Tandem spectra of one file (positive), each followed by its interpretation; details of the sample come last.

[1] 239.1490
m/z 89.060 rel_int 999 id C4H9O2+, m/z 107.070 rel_int 83 id C4H11O3+, m/z 133.086 rel_int 375 id C6H13O3+, m/z 151.096 rel_int 24, m/z 177.111 rel_int 21
m/z 239.147 rel_int 273 id C10H23O6+ (precursor)
What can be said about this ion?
Composition C10H23O6+; not identified further. Class: Organooxygen compounds. May be an in-source fragment. Estimated probability 1.00. Retention time: 164 s.

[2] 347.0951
m/z 68.916 rel_int 7, m/z 86.096 rel_int 6, m/z 89.944 rel_int 7, m/z 124.136 rel_int 7, m/z 127.065 rel_int 6
m/z 129.052 rel_int 59 id C4H10NaO3+, m/z 143.032 rel_int 30 id C4H8NaO4+, m/z 155.068 rel_int 12 id C6H12NaO3+, m/z 187.058 rel_int 64 id C6H12NaO5+, m/z 196.245 rel_int 6
m/z 201.073 rel_int 23 id C7H14NaO5+, m/z 213.037 rel_int 238 id C7H10NaO6+, m/z 227.053 rel_int 36 id C8H12NaO6+, m/z 245.064 rel_int 33 id C8H14NaO7+, m/z 289.089 rel_int 121 id C10H18NaO8+
m/z 297.081 rel_int 9, m/z 327.250 rel_int 7, m/z 347.094 rel_int 999 id C12H20NaO10+ (precursor)
Annotation?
Ion C12H20NaO10+, likely [M+Na]+ of C12H20O10; structure open. Estimated probability 0.97. Retention time: 168 s.

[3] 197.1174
m/z 93.069 rel_int 57 id C7H9+, m/z 105.069 rel_int 49 id C8H9+, m/z 107.085 rel_int 223 id C8H11+, m/z 109.064 rel_int 45 id C7H9O+, m/z 109.100 rel_int 56 id C8H13+
m/z 119.085 rel_int 48 id C9H11+, m/z 121.063 rel_int 66, m/z 133.101 rel_int 319 id C10H13+, m/z 135.117 rel_int 551 id C10H15+, m/z 137.095 rel_int 73
m/z 151.075 rel_int 54 id C9H11O2+, m/z 151.111 rel_int 63, m/z 161.096 rel_int 384 id C11H13O+, m/z 169.099 rel_int 61, m/z 179.106 rel_int 999 id C11H15O2+
m/z 187.053 rel_int 33, m/z 192.798 rel_int 40, m/z 197.116 rel_int 873 id C11H17O3+ (precursor)
Identity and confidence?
Putatively Loliolide (C11H16O3, [M+H]+): CC1(C)CC(O)CC2(C)OC(=O)C=C12 Stereochemistry is not determined. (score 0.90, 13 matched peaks). Retention time: 177 s.

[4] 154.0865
m/z 108.081 rel_int 74 id C7H10N+, m/z 109.065 rel_int 61 id C7H9O+, m/z 112.076 rel_int 90 id C6H10NO+, m/z 126.091 rel_int 999 id C7H12NO+, m/z 154.086 rel_int 434 id C8H12NO2+ (precursor)
Annotation?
Composition C8H12NO2+; not identified further. Estimated probability 1.00. Retention time: 182 s.

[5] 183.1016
m/z 71.049 rel_int 51 id C4H7O+, m/z 93.070 rel_int 55 id C7H9+, m/z 95.085 rel_int 96 id C7H11+, m/z 97.064 rel_int 72 id C6H9O+, m/z 98.984 rel_int 58
m/z 99.044 rel_int 999 id C5H7O2+, m/z 109.065 rel_int 55 id C7H9O+, m/z 119.086 rel_int 59 id C9H11+, m/z 123.080 rel_int 229 id C8H11O+, m/z 124.076 rel_int 94
m/z 125.060 rel_int 262 id C7H9O2+, m/z 127.075 rel_int 270 id C7H11O2+, m/z 137.096 rel_int 260 id C9H13O+, m/z 141.091 rel_int 143 id C8H13O2+, m/z 147.080 rel_int 73 id C10H11O+
m/z 155.107 rel_int 386 id C9H15O2+, m/z 165.091 rel_int 367 id C10H13O2+, m/z 183.102 rel_int 861 id C10H15O3+ (precursor)
Which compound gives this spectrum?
Composition C10H15O3+; not identified further. Estimated probability 1.00. Retention time: 218 s.

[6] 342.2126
m/z 87.044 rel_int 303 id C4H7O2+, m/z 89.060 rel_int 608 id C4H9O2+, m/z 96.060 rel_int 40, m/z 103.039 rel_int 999 id C4H7O3+, m/z 103.075 rel_int 99 id C5H11O2+
m/z 107.070 rel_int 78 id C4H11O3+, m/z 117.054 rel_int 102 id C5H9O3+, m/z 121.085 rel_int 60 id C5H13O3+, m/z 131.070 rel_int 376 id C6H11O3+, m/z 133.086 rel_int 517 id C6H13O3+
m/z 147.065 rel_int 113 id C6H11O4+, m/z 163.096 rel_int 104 id C7H15O4+, m/z 175.096 rel_int 230 id C8H15O4+, m/z 177.112 rel_int 133 id C8H17O4+, m/z 186.063 rel_int 39
m/z 251.148 rel_int 73 id C11H23O6+, m/z 296.099 rel_int 59, m/z 314.108 rel_int 163
What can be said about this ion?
Ion C14H32NO8+, likely [M+NH4]+ of C14H28O8; structure open. Estimated probability 0.96. Retention time: 231 s.
Chance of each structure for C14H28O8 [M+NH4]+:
- CCOC(=O)COCCOCCOCCOCCOCCO, p=0.50
- something else, p=0.50

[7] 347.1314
m/z 179.000 rel_int 17, m/z 187.058 rel_int 48 id C6H12NaO5+, m/z 201.073 rel_int 418 id C7H14NaO5+, m/z 201.109 rel_int 82 id C8H18NaO4+, m/z 215.088 rel_int 10
m/z 217.104 rel_int 16, m/z 221.059 rel_int 11, m/z 231.046 rel_int 15, m/z 245.095 rel_int 12, m/z 259.079 rel_int 12
m/z 287.109 rel_int 13, m/z 347.130 rel_int 999 id C13H24NaO9+ (precursor)
Best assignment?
Ion C13H24NaO9+, likely [M+Na]+ of C13H24O9; structure open. Class: Organooxygen compounds. Estimated probability 0.96. Retention time: 233 s.

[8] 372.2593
m/z 86.096 rel_int 31, m/z 87.043 rel_int 57 id C4H7O2+, m/z 89.060 rel_int 999 id C4H9O2+, m/z 103.038 rel_int 110 id C4H7O3+, m/z 107.070 rel_int 66 id C4H11O3+
m/z 124.112 rel_int 144, m/z 133.086 rel_int 864 id C6H13O3+, m/z 147.065 rel_int 54 id C6H11O4+, m/z 177.111 rel_int 105 id C8H17O4+, m/z 200.212 rel_int 33
m/z 211.025 rel_int 31, m/z 220.969 rel_int 34, m/z 230.037 rel_int 31, m/z 230.234 rel_int 37, m/z 245.187 rel_int 34
m/z 327.198 rel_int 66, m/z 330.196 rel_int 58, m/z 338.259 rel_int 33
Which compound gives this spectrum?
Ion C16H38NO8+, likely [M+NH4]+ of C16H34O8; structure open. Estimated probability 0.90. Retention time: 245 s.
Chance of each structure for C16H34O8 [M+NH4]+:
- CCOCCOCCOCCOCCOCCOCCOCCO, p=0.12
- something else, p=0.88

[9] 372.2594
m/z 57.927 rel_int 29, m/z 76.960 rel_int 31, m/z 86.022 rel_int 29, m/z 86.096 rel_int 27, m/z 87.044 rel_int 50 id C4H7O2+
m/z 88.021 rel_int 31, m/z 89.059 rel_int 999 id C4H9O2+, m/z 93.955 rel_int 32, m/z 103.039 rel_int 165 id C4H7O3+, m/z 107.070 rel_int 62 id C4H11O3+
m/z 124.111 rel_int 86, m/z 133.086 rel_int 824 id C6H13O3+, m/z 177.112 rel_int 139 id C8H17O4+, m/z 208.268 rel_int 29, m/z 273.842 rel_int 32
m/z 327.201 rel_int 52 id C14H31O8+, m/z 329.193 rel_int 57, m/z 354.229 rel_int 32
Annotation?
Ion C16H38NO8+, likely [M+NH4]+ of C16H34O8; structure open. Estimated probability 0.91. Retention time: 246 s.
Chance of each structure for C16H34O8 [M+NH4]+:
- CCOCCOCCOCCOCCOCCOCCOCCO, p=0.12
- something else, p=0.88

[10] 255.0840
m/z 95.084 rel_int 8, m/z 108.090 rel_int 7, m/z 130.159 rel_int 30, m/z 139.000 rel_int 134 id C4H4NaO4+, m/z 139.073 rel_int 32 id C6H12NaO2+
m/z 157.083 rel_int 348 id C6H14NaO3+, m/z 158.994 rel_int 8, m/z 163.111 rel_int 24, m/z 193.043 rel_int 9, m/z 219.121 rel_int 70
m/z 255.084 rel_int 999 id C10H16NaO6+ (precursor)
Best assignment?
Ion C10H16NaO6+, likely [M+Na]+ of C10H16O6; structure open. Estimated probability 0.97. Retention time: 247 s.
Chance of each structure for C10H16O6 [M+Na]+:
- 4-[2,2-bis(hydroxymethyl)butoxy]-4-oxobut-2-enoic acid, CCC(CO)(CO)COC(=O)C=CC(=O)O, p=0.14
- 4-[2-(2-hydroxypropoxy)propoxy]-4-oxobut-2-enoic acid, CC(O)COC(C)COC(=O)C=CC(=O)O, p=0.07
- COCC(C)(COC)OC(=O)C=CC(=O)O, p=0.04
- something else, p=0.75

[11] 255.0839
m/z 130.159 rel_int 35, m/z 139.000 rel_int 130 id C4H4NaO4+, m/z 139.073 rel_int 29 id C6H12NaO2+, m/z 157.083 rel_int 344 id C6H14NaO3+, m/z 163.110 rel_int 17
m/z 219.121 rel_int 53, m/z 243.836 rel_int 10, m/z 255.084 rel_int 999 id C10H16NaO6+ (precursor)
Annotation?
Ion C10H16NaO6+, likely [M+Na]+ of C10H16O6; structure open. Estimated probability 0.97. Retention time: 248 s.
Chance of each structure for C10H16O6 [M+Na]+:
- 4-[2,2-bis(hydroxymethyl)butoxy]-4-oxobut-2-enoic acid, CCC(CO)(CO)COC(=O)C=CC(=O)O, p=0.14
- 4-[2-(2-hydroxypropoxy)propoxy]-4-oxobut-2-enoic acid, CC(O)COC(C)COC(=O)C=CC(=O)O, p=0.07
- COCC(C)(COC)OC(=O)C=CC(=O)O, p=0.04
- something else, p=0.75

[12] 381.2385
m/z 83.085 rel_int 19 id C6H11+, m/z 95.085 rel_int 53 id C7H11+, m/z 105.070 rel_int 331 id C8H9+, m/z 109.101 rel_int 104 id C8H13+, m/z 118.050 rel_int 53 id C4H8NO3+
m/z 119.085 rel_int 232 id C9H11+, m/z 133.101 rel_int 18 id C10H13+, m/z 145.101 rel_int 65 id C11H13+, m/z 169.101 rel_int 30 id C13H13+, m/z 185.132 rel_int 25 id C14H17+
m/z 187.148 rel_int 49 id C14H19+, m/z 201.164 rel_int 89 id C15H21+, m/z 211.148 rel_int 98, m/z 229.159 rel_int 294 id C16H21O+, m/z 246.185 rel_int 357 id C16H24NO+
m/z 280.154 rel_int 21 id C15H22NO4+, m/z 363.226 rel_int 14, m/z 381.238 rel_int 999 id C20H33N2O5+ (precursor)
Best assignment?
Formula only (level 4): C20H32N2O5, [M+H]+. Retention time: 249 s.

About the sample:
Source given for the study: environmental samples
Instrument: Q Exactive
Preparation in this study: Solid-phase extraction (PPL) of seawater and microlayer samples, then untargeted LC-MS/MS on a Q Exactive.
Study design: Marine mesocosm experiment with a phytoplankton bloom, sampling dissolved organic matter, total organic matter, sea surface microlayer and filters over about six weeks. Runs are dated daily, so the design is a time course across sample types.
Setting: seaspray mesocosm
Material: filter
Extract: solid-phase extraction (PPL)
Study: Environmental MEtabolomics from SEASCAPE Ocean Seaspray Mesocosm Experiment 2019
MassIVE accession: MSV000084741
